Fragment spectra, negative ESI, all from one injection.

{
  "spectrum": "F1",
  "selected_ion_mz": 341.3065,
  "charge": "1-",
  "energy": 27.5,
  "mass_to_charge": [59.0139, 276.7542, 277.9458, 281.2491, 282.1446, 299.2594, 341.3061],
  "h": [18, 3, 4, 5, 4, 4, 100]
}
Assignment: The ion is C21H41O3-. Estimated probability 0.99.
Assigned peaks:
341.3061 precursor
299.2594 C18H35O3-
281.2491 C18H33O2-
59.0139 C2H3O2-

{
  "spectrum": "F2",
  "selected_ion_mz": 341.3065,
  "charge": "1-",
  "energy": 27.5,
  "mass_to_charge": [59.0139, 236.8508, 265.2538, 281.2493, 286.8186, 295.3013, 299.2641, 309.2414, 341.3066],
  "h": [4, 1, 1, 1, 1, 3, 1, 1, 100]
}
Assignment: The ion is C21H41O3-. Estimated probability 1.00.
Assigned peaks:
341.3066 precursor
295.3013 C20H39O-
281.2493 C18H33O2-
265.2538 C18H33O-
59.0139 C2H3O2-

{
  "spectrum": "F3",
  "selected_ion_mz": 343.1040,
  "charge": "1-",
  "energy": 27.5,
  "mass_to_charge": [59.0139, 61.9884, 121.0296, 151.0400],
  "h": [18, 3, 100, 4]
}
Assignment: Ion C15H19O9-, likely [M-H]- of C15H20O9; structure open. Estimated probability 0.91.
Assigned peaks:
121.0296 C7H5O2-
59.0139 C2H3O2-

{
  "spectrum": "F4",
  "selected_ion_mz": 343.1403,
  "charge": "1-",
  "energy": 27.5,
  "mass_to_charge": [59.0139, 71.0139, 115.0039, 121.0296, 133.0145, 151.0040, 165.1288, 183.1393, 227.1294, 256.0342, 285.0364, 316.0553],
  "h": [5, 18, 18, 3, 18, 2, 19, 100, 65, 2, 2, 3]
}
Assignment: Ion C16H23O8-, likely [M-H]- of C16H24O8; structure open. Estimated probability 0.98.
Assigned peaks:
227.1294 C12H19O4-
183.1393 C11H19O2-
165.1288 C11H17O-
133.0145 C4H5O5-
115.0039 C4H3O4-
71.0139 C3H3O2-
59.0139 C2H3O2-

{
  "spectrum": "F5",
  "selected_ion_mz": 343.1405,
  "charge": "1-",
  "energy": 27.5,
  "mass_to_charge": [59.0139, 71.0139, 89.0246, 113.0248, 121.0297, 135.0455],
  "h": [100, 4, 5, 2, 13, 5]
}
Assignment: Ion C16H23O8-, likely [M-H]- of C16H24O8; structure open. Estimated probability 0.90.
Assigned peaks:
135.0455 C8H7O2-
121.0297 C7H5O2-
89.0246 C3H5O3-
71.0139 C3H3O2-
59.0139 C2H3O2-

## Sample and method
Species named by the depositors: Prunus persica
Acquired on: Q Exactive
Study: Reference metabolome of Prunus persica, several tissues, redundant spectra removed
